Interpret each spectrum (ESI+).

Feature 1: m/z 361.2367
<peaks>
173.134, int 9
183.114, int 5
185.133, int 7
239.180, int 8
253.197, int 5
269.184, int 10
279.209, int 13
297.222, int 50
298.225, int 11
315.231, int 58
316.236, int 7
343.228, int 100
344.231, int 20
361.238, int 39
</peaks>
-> Ion C22H33O4+, likely [M+H]+ of C22H32O4; structure open. RT = 289 s.
Structure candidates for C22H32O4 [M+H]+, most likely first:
- 0.10 CC(C(=O)O)C1CCC2C3CCC4CC5CCC4(C)C3(O5)C(=O)CC12C
- 0.03 CC(=O)C1(O)CCC2C3CC=C4CC(OC=O)CCC4(C)C3CCC21C
- 0.03 CC(=O)C1(C(=O)O)CCC2C3CC=C4CC(O)CCC4(C)C3CCC21C
- 0.84 something else
Peak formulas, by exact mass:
- 185.133 C14H17+ (C8H16O4 lost)
- 239.180 C18H23+ (C4H10O4 lost)
- 279.209 C21H27+ (CH6O4 lost)
- 297.222 C21H29O+ (CH2O2 + H2O lost)
- 315.231 C21H31O2+ (CH2O2 lost)
- 343.228 C22H31O3+ (H2O lost)
- 361.238 precursor

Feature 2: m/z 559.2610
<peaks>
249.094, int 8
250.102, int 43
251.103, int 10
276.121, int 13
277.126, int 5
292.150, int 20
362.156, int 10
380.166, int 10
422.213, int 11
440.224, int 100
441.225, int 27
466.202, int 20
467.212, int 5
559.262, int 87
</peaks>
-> Ion C33H36FN2O5+, likely [M+H]+ of C33H35FN2O5; structure open. RT = 322 s.
Peak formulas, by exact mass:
- 250.102 C17H13FN+
- 276.121 C15H18NO4+
- 292.150 C20H19FN+
- 362.156 C23H21FNO2+ (C10H15NO3 lost)
- 422.213 C26H29FNO3+ (C7H7NO2 lost)
- 559.262 precursor

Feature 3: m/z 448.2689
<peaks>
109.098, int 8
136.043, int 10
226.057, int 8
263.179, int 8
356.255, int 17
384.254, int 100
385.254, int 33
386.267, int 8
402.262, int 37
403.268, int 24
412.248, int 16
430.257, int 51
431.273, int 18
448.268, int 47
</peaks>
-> Composition C25H38NO6+; not identified further. RT = 365 s.
Peak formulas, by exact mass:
- 384.254 C24H34NO3+ (CH2O2 + H2O lost)
- 386.267 C24H36NO3+ (CH2O3 lost)
- 402.262 C24H36NO4+ (CH2O2 lost)
- 412.248 C25H34NO4+ (2 H2O lost)
- 430.257 C25H36NO5+ (H2O lost)
- 448.268 precursor

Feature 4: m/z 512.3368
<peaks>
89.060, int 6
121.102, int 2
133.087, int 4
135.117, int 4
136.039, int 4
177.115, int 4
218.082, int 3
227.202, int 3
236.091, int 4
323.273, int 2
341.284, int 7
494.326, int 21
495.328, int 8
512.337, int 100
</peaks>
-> Ion C31H46NO5+, likely [M+H]+ of C31H45NO5; structure open. RT = 372 s.
Structure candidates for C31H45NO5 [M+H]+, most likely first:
- 0.15 CC(CCC(=O)Nc1ccc(O)c(C(=O)O)c1)C1CCC2C3CCC4CC(O)CCC4(C)C3CCC12C (in silico)
- 0.03 CC(CCC(=O)Nc1ccc(O)c(C(=O)O)c1)C1CCC2C3C(O)CC4CCCCC4(C)C3CCC12C
- 0.82 something else
Peak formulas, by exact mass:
- 121.102 C9H13+
- 135.117 C10H15+
- 136.039 C7H6NO2+
- 177.115 C11H15NO+•
- 218.082 C12H12NO3+
- 236.091 C12H14NO4+
- 323.273 C24H35+ (C7H11NO5 lost)
- 341.284 C24H37O+ (C7H9NO4 lost)
- 494.326 C31H44NO4+ (H2O lost)
- 512.337 precursor

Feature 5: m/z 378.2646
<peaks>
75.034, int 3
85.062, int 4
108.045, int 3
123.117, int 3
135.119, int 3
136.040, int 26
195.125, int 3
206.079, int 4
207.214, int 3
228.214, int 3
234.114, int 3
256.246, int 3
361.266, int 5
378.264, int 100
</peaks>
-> Composition C22H36NO4+; not identified further. RT = 426 s.
Peak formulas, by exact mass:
- 108.045 C6H6NO+
- 123.117 C9H15+
- 136.040 C7H6NO2+
- 195.125 C11H17NO2+•
- 206.079 C11H12NO3+ (C11H24O lost)
- 378.264 precursor

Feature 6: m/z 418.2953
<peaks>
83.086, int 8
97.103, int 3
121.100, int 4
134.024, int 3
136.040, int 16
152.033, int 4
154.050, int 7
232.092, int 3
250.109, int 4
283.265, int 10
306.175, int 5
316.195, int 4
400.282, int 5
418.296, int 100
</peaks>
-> Composition C25H40NO4+; not identified further. RT = 452 s.
Peak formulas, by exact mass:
- 83.086 C6H11+
- 121.100 C9H13+
- 134.024 C7H4NO2+
- 136.040 C7H6NO2+
- 152.033 C7H6NO3+
- 154.050 C7H8NO3+
- 400.282 C25H38NO3+ (H2O lost)
- 418.296 precursor

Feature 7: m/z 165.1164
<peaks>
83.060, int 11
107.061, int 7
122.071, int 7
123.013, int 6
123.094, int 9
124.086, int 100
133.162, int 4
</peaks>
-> Composition C8H13N4+; not identified further. RT = 568 s.
Peak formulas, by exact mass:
- 83.060 C4H7N2+ (C4H6N2 lost)
- 122.071 C6H8N3+ (C2H5N lost)
- 124.086 C6H10N3+ (C2H3N lost)

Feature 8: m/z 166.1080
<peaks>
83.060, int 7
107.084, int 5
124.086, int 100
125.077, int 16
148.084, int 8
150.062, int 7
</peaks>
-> Ion C7H12N5+, likely [M+H]+ of C7H11N5; structure open. RT = 581 s.
Structure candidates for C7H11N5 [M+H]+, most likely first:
- 0.21 2-(4,6-dimethylpyrimidin-2-yl)guanidine, Cc1cc(C)nc(N=C(N)N)n1
- 0.08 2-(2,6-dimethylpyrimidin-4-yl)guanidine, Cc1cc(N=C(N)N)nc(C)n1
- 0.71 something else
Peak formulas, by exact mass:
- 83.060 C4H7N2+ (C3H5N3 lost)
- 124.086 C6H10N3+ (CH2N2 lost)

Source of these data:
Sample origin: Homo sapiens
Mass spectrometer: maXis impact HD
Material: stool (fecal swab)
Method: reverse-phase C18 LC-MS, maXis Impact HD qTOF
Extract: 90% ethanol-water
Data set: American Gut Phase 1 - Metabolomics
Tags: human, stool, fecal, metabolome
